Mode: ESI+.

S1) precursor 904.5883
341.305, 5 [C21H41O3+]
627.533, 100 [C41H71O4+]
887.561, 18 [C47H84O13P+ (NH3 lost)]
904.587, 25 [precursor]
Interpretation: Likely formula C47H83O13P ([M+NH4]+, ion C47H87NO13P+). Estimated probability 0.99. RT 5.9 min.

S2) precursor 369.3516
133.102, 3 [C10H13+]
135.117, 6 [C10H15+]
147.116, 11 [C11H15+]
149.132, 4 [C11H17+]
161.132, 11 [C12H17+]
175.149, 5 [C13H19+ (C14H26 lost)]
215.180, 4 [C16H23+ (C11H22 lost)]
243.210, 4 [C18H27+ (C9H18 lost)]
287.273, 3 [C21H35+ (C6H10 lost)]
369.352, 100 [precursor]
Interpretation: Ion formula C27H45+; adduct and structure open. Likely class: Steroids and steroid derivatives. Possibly formed in the source. Estimated probability 1.00. RT 6.1 min.

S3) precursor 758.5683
125.000, 4 [C2H6O4P+]
184.073, 35 [C5H15NO4P+]
184.850, 2
184.864, 2
184.961, 3
185.068, 4 [C8H11NO4+•]
185.168, 3
496.337, 4 [C24H51NO7P+]
756.132, 11
758.562, 100 [precursor]
Interpretation: Level 3: PC 34:2 | C42H80NO8P | [M+H]+. RT 6.3 min.

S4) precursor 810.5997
125.000, 3 [C2H6O4P+]
184.073, 33 [C5H15NO4P+]
184.850, 2
184.961, 3
185.069, 3
185.168, 2
524.369, 4 [C26H55NO7P+]
526.327, 2 [C28H49NO6P+]
807.997, 12
810.594, 100 [precursor]
Interpretation: Fragments are those of a phosphatidylcholine. Mass fits PC 38:4, C46H84NO8P, as [M+H]+. RT 6.9 min.

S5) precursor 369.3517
133.101, 3 [C10H13+]
135.117, 6 [C10H15+]
147.117, 10 [C11H15+]
149.132, 4 [C11H17+]
161.133, 10 [C12H17+]
175.148, 4 [C13H19+ (C14H26 lost)]
215.180, 4 [C16H23+ (C11H22 lost)]
243.211, 4 [C18H27+ (C9H18 lost)]
259.241, 4 [C19H31+ (C8H14 lost)]
369.352, 100 [precursor]
Interpretation: Ion formula C27H45+; adduct and structure open. Estimated probability 1.00. RT 7.1 min.

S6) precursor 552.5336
252.268, 9 [C17H34N+]
264.269, 85 [C18H34N+]
282.279, 14 [C18H36NO+]
504.513, 4
516.512, 14 [C35H66NO+ (2 H2O lost)]
534.523, 100 [C35H68NO2+ (H2O lost)]
552.533, 22 [precursor]
Interpretation: ceramide; Cer 18:1;O2/17:0; C35H69NO3; [M+H]+. RT 7.1 min.

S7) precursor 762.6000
86.098, 1
125.000, 2 [C2H6O4P+]
184.074, 34 [C5H15NO4P+]
184.962, 2
492.343, 1
510.354, 2 [C25H53NO7P+]
579.532, 1
760.151, 7
762.595, 100 [precursor]
Interpretation: PC 34:0, C42H84NO8P, [M+H]+; phosphatidylcholine by its class-specific fragments. RT 7.2 min.

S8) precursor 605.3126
215.143, 2 [C15H19O+]
223.052, 5 [C11H12O3P+]
271.206, 7 [C19H27O+]
279.114, 19
297.125, 3
335.177, 16
343.085, 2
493.187, 2
549.252, 4
605.313, 100 [precursor]
Interpretation: Formula C33H50O6P2, ion [M+H]+. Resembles Bis (2,4-di-tert-butylphenyl) pentaerythritol diphosphite (CC(C)(C)c1ccc(OP2OCC3(CO2)COP(Oc2ccc(C(C)(C)C)cc2C(C)(C)C)OC3)c(C(C)(C)C)c1) but not peak for peak; possibly an isomer. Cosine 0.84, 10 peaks. RT 7.3 min.

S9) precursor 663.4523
327.078, 1
383.141, 4 [C22H24O4P+]
439.202, 13 [C26H32O4P+]
495.265, 42 [C30H40O4P+ (C12H24 lost)]
551.326, 39 [C34H48O4P+ (C8H16 lost)]
607.389, 49 [C38H56O4P+ (C4H8 lost)]
663.450, 100 [precursor]
Interpretation: C42H63O4P, seen as [M+H]+. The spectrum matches Tris(2,4-di-tert-butylphenyl)phosphate, CC(C)(C)c1ccc(OP(=O)(Oc2ccc(C(C)(C)C)cc2C(C)(C)C)Oc2ccc(C(C)(C)C)cc2C(C)(C)C)c(C(C)(C)C)c1 (MSI level 2). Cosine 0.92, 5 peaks. RT 7.7 min.

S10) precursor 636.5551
263.237, 3
337.273, 52 [C21H37O3+]
339.289, 60 [C21H39O3+]
601.517, 100 [C39H69O4+ (H2O + NH3 lost)]
619.528, 26 [C39H71O5+ (NH3 lost)]
636.554, 58 [precursor]
Interpretation: DG 18:1_18:2, C39H70O5, [M+NH4]+; diacylglycerol by its class-specific fragments. RT 7.7 min.

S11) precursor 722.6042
301.216, 4 [C20H29O2+]
319.227, 3
367.336, 13 [C27H43+]
369.352, 100 [C27H45+]
370.354, 2
537.428, 5 [C36H57O3+ (C11H23NO lost)]
669.559, 10 [C47H73O2+ (2 H2O + NH3 lost)]
687.567, 9 [C47H75O3+ (H2O + NH3 lost)]
722.605, 25 [precursor]
Interpretation: Lipid CE 20:4;O2 (C47H76O4, [M+NH4]+); chains and positions are not fixed. Estimated probability 0.92. RT 7.9 min.

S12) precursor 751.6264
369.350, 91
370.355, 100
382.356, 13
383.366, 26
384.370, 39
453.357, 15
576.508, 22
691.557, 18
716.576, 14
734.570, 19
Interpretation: No confident match or formula. RT 7.9 min.

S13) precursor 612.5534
313.274, 46 [C19H37O3+]
339.291, 46 [C21H39O3+]
577.519, 100 [C37H69O4+ (H2O + NH3 lost)]
595.527, 7 [C37H71O5+ (NH3 lost)]
612.556, 28 [precursor]
Interpretation: Head-group and chain ions give diacylglycerol: DG 16:0_18:1, C37H70O5, [M+NH4]+. Chain lengths come from the fragments; sn-positions and double-bond positions are open. RT 8.0 min.

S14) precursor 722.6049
301.216, 5 [C20H29O2+]
319.226, 4
369.351, 100 [C27H45+]
370.355, 2
535.448, 3
537.427, 7 [C36H57O3+ (C11H23NO lost)]
669.558, 7 [C47H73O2+ (2 H2O + NH3 lost)]
687.566, 14 [C47H75O3+ (H2O + NH3 lost)]
722.605, 20 [precursor]
Interpretation: Lipid CE 20:4;O2 (C47H76O4, [M+NH4]+); chains and positions are not fixed. Estimated probability 0.92. RT 8.4 min.

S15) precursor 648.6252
252.268, 5 [C17H34N+]
264.268, 48 [C18H34N+]
282.277, 8 [C18H36NO+]
600.600, 3
612.604, 12 [C42H78NO+ (2 H2O lost)]
630.616, 100 [C42H80NO2+ (H2O lost)]
648.625, 24 [precursor]
Interpretation: [M+H]+ of Cer 18:1;O2/24:1, C42H81NO3 (rule-based lipid annotation). Double-bond positions are not determined. RT 8.5 min.

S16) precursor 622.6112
252.268, 4
264.268, 41 [C18H34N+]
282.279, 7 [C18H36NO+]
369.351, 5
574.592, 3
586.593, 10 [C40H76NO+ (2 H2O lost)]
604.599, 100 [C40H78NO2+ (H2O lost)]
622.610, 19 [precursor]
Interpretation: Fragments are those of a ceramide. Mass fits Cer 18:1;O2/22:0, C40H79NO3, as [M+H]+. Double-bond positions are not determined. RT 8.5 min.

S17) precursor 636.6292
252.267, 4 [C17H34N+]
264.268, 47 [C18H34N+]
282.279, 7 [C18H36NO+]
588.604, 3
600.604, 10 [C41H78NO+ (2 H2O lost)]
618.616, 100 [C41H80NO2+ (H2O lost)]
636.623, 26 [precursor]
Interpretation: [M+H]+ of Cer 18:1;O2/23:0, C41H81NO3 (rule-based lipid annotation). RT 8.7 min.

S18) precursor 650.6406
252.268, 4 [C17H34N+]
264.268, 42 [C18H34N+]
282.279, 7 [C18H36NO+]
602.621, 2
614.621, 11 [C42H80NO+ (2 H2O lost)]
632.631, 100 [C42H82NO2+ (H2O lost)]
650.643, 24 [precursor]
Interpretation: Level 3: Cer 18:1;O2/24:0 | C42H83NO3 | [M+H]+. RT 8.9 min.

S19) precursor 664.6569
252.269, 3
264.269, 40 [C18H34N+]
279.196, 4
282.279, 6 [C18H36NO+]
369.351, 12
616.638, 3
628.635, 12 [C43H82NO+ (2 H2O lost)]
646.647, 100 [C43H84NO2+ (H2O lost)]
647.540, 5
664.656, 22 [precursor]
Interpretation: Head-group and chain ions give ceramide: Cer 18:1;O2/25:0, C43H85NO3, [M+H]+. RT 9.1 min.

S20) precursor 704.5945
147.118, 3
161.133, 3
243.208, 2
301.216, 6 [C20H29O2+]
367.335, 8 [C27H43+]
369.351, 100 [C27H45+]
383.330, 5 [C27H43O+]
669.557, 21 [C47H73O2+ (H2O + NH3 lost)]
704.584, 21
Interpretation: Lipid CE 20:5;O (C47H74O3, [M+NH4]+); chains and positions are not fixed. Estimated probability 0.94. RT 9.1 min.

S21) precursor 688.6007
147.116, 3
161.132, 3
243.210, 2
303.231, 4
367.336, 3
369.351, 100 [C27H45+]
671.572, 25 [C47H75O2+ (NH3 lost)]
688.596, 30 [precursor]
Interpretation: Lipid: CE 20:5 (C47H74O2, [M+NH4]+). RT 9.2 min.

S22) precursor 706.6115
147.117, 6 [C11H15+]
161.133, 8 [C12H17+]
175.148, 5 [C13H19+]
243.211, 7 [C18H27+]
287.273, 5 [C21H35+]
303.231, 17 [C20H31O2+]
367.335, 14 [C27H43+]
369.350, 100 [C27H45+]
671.571, 21
706.607, 9 [precursor]
Interpretation: Lipid CE 20:4;O (C47H76O3, [M+NH4]+); chains and positions are not fixed. Estimated probability 0.96. RT 9.2 min.

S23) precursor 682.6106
161.133, 2
279.232, 4
367.336, 24 [C27H43+]
369.351, 100 [C27H45+]
647.573, 25 [C45H75O2+ (H2O + NH3 lost)]
682.612, 6 [precursor]
Interpretation: Lipid CE 18:2;O (C45H76O3, [M+NH4]+); chains and positions are not fixed. Estimated probability 0.96. RT 9.4 min.

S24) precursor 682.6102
147.117, 2
161.132, 3
243.210, 2
297.242, 5 [C18H33O3+]
367.335, 19 [C27H43+]
369.351, 100 [C27H45+]
385.345, 10 [C27H45O+]
647.574, 2
665.581, 7
682.610, 45 [precursor]
Interpretation: Lipid CE 18:2;O (C45H76O3, [M+NH4]+); chains and positions are not fixed. Estimated probability 0.94. RT 9.9 min.

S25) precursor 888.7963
88.114, 4
575.502, 27 [C37H67O4+]
577.515, 100 [C37H69O4+]
601.513, 3
603.530, 2
615.494, 6
853.715, 4
871.733, 22
Interpretation: [M+NH4]+ of TG 53:3, C56H102O6 (rule-based lipid annotation). RT 10.0 min.

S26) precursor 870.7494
263.237, 5 [C18H31O+]
571.470, 11 [C37H63O4+]
573.485, 95 [C37H65O4+]
575.500, 15 [C37H67O4+]
597.485, 8 [C39H65O4+]
599.501, 82 [C39H67O4+]
601.515, 6 [C39H69O4+]
835.713, 6 [C55H95O5+ (H2O + NH3 lost)]
853.724, 54 [C55H97O6+ (NH3 lost)]
870.749, 100 [precursor]
Interpretation: Lipid: TG 52:5 (C55H96O6, [M+NH4]+). RT 10.0 min.

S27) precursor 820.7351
521.455, 29 [C33H61O4+]
523.471, 42 [C33H63O4+]
547.470, 82 [C35H63O4+]
549.486, 86 [C35H65O4+]
575.501, 69 [C37H67O4+]
577.515, 6
603.532, 2
803.708, 5 [C51H95O6+ (NH3 lost)]
818.100, 3
820.733, 100 [precursor]
Interpretation: triacylglycerol; TG 48:2; C51H94O6; [M+NH4]+. RT 10.2 min.

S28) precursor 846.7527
263.237, 9 [C18H31O+]
547.470, 61 [C35H63O4+]
549.484, 90 [C35H65O4+]
573.484, 95 [C37H65O4+]
575.499, 100 [C37H67O4+]
577.514, 6
601.516, 54 [C39H69O4+]
829.724, 34 [C53H97O6+ (NH3 lost)]
844.029, 7
846.747, 80 [precursor]
Interpretation: triacylglycerol; TG 50:3; C53H96O6; [M+NH4]+. RT 10.2 min.

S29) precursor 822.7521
523.470, 32 [C33H63O4+]
549.485, 100 [C35H65O4+]
551.501, 47 [C35H67O4+]
577.516, 35 [C37H69O4+]
822.748, 73 [precursor]
Interpretation: Lipid: TG 48:1 (C51H96O6, [M+NH4]+). RT 10.4 min.

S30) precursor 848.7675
263.236, 4 [C18H31O+]
313.274, 4 [C19H37O3+]
549.484, 73
551.500, 56 [C35H67O4+]
575.499, 100
577.514, 68
603.531, 30 [C39H71O4+]
831.740, 12 [C53H99O6+ (NH3 lost)]
846.040, 6
848.763, 57 [precursor]
Interpretation: triacylglycerol; TG 50:2; C53H98O6; [M+NH4]+. RT 10.4 min.

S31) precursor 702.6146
147.118, 4 [C11H15+]
161.132, 5 [C12H17+]
243.210, 3
257.227, 3
297.258, 6 [C22H33+]
369.354, 9 [C27H45+]
381.351, 100 [C28H45+]
383.367, 94 [C28H47+]
685.590, 4 [C48H77O2+ (NH3 lost)]
702.613, 57 [precursor]
Interpretation: SE 28:1/20:5, CCC=CCC=CCC=CCC=CCC=CCCCC(=O)OC1CCC2(C)C(=CCC3C2CCC2(C)C(C(C)CCC(C)C(C)C)CCC32)C1 or a close isomer (C48H76O2, [M+NH4]+). Estimated probability 0.96. RT 10.5 min.
Structure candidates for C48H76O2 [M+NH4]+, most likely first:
- SE 28:1/20:5, CCC=CCC=CCC=CCC=CCC=CCCCC(=O)OC1CCC2(C)C(=CCC3C2CCC2(C)C(C(C)CCC(C)C(C)C)CCC32)C1 48%
- none of these 52%

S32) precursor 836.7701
369.348, 1
535.475, 3 [C34H63O4+]
537.488, 19 [C34H65O4+]
549.486, 5 [C35H65O4+]
551.502, 7 [C35H67O4+]
563.502, 37 [C36H67O4+]
565.518, 5 [C36H69O4+]
577.513, 25
579.536, 5 [C37H71O4+]
836.766, 100 [precursor]
Interpretation: [M+NH4]+ of TG 49:1, C52H98O6 (rule-based lipid annotation). RT 10.6 min.

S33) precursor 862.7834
561.486, 6 [C36H65O4+]
563.502, 50 [C36H67O4+]
565.517, 21 [C36H69O4+]
575.501, 21 [C37H67O4+]
577.518, 22 [C37H69O4+]
589.517, 40 [C38H69O4+]
591.532, 4 [C38H71O4+]
603.533, 24 [C39H71O4+]
845.758, 3 [C54H101O6+ (NH3 lost)]
862.781, 100 [precursor]
Interpretation: Lipid: TG 51:2 (C54H100O6, [M+NH4]+). RT 10.6 min.

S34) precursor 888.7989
575.501, 7 [C37H67O4+]
577.516, 4 [C37H69O4+]
589.516, 30 [C38H69O4+]
591.531, 24 [C38H71O4+]
601.515, 22 [C39H69O4+]
603.532, 8 [C39H71O4+]
615.531, 9 [C40H71O4+]
870.856, 5
871.770, 5 [C56H103O6+ (NH3 lost)]
888.797, 100 [precursor]
Interpretation: Lipid: TG 53:3 (C56H102O6, [M+NH4]+). RT 10.6 min.

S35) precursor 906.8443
549.489, 1
577.515, 8 [C37H69O4+]
579.532, 4 [C37H71O4+]
605.547, 41 [C39H73O4+]
607.562, 22 [C39H75O4+]
633.578, 11 [C41H77O4+]
635.598, 2 [C41H79O4+]
661.612, 1
889.819, 1
906.843, 100 [precursor]
Interpretation: [M+NH4]+ of TG 54:1, C57H108O6 (rule-based lipid annotation). RT 11.1 min.

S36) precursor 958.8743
573.483, 2
575.500, 6 [C37H67O4+]
601.517, 10 [C39H69O4+]
603.531, 2 [C39H71O4+]
659.595, 12 [C43H79O4+]
661.609, 20 [C43H81O4+]
685.611, 8 [C45H81O4+]
687.626, 2 [C45H83O4+]
941.849, 3 [C61H113O6+ (NH3 lost)]
958.874, 100 [precursor]
Interpretation: triacylglycerol; TG 58:3; C61H112O6; [M+NH4]+. RT 11.2 min.

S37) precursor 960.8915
575.499, 17
577.514, 3
603.530, 6
659.596, 4 [C43H79O4+]
661.607, 10
663.622, 21
687.624, 17 [C45H83O4+]
689.640, 2 [C45H85O4+]
943.864, 1 [C61H115O6+ (NH3 lost)]
960.887, 100 [precursor]
Interpretation: triacylglycerol; TG 58:2; C61H114O6; [M+NH4]+. RT 11.4 min.

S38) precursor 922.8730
537.482, 3
551.502, 19 [C35H67O4+]
579.532, 7 [C37H71O4+]
621.580, 7 [C40H77O4+]
635.594, 3 [C41H79O4+]
649.610, 43 [C42H81O4+]
663.626, 7 [C43H83O4+]
677.636, 3
905.722, 3
922.875, 100 [precursor]
Interpretation: Level 3: TG 55:0 | C58H112O6 | [M+NH4]+. RT 11.5 min.

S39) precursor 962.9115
549.483, 2
551.494, 2
577.517, 19 [C37H69O4+]
579.528, 2
605.547, 3 [C39H73O4+]
661.612, 4 [C43H81O4+]
663.626, 21 [C43H83O4+]
689.642, 21 [C45H85O4+]
691.656, 2 [C45H87O4+]
962.906, 100 [precursor]
Interpretation: Lipid: TG 58:1 (C61H116O6, [M+NH4]+). RT 11.6 min.

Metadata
Species: Rattus norvegicus
Study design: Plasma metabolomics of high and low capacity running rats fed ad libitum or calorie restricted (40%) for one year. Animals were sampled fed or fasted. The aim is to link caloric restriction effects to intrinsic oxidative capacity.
This injection: material: plasma; method: reversed phase LC-QTOF; time: 52 weeks of diet; treatment: ad libitum feeding; feeding state: Fast; genotype: low capacity runner
Data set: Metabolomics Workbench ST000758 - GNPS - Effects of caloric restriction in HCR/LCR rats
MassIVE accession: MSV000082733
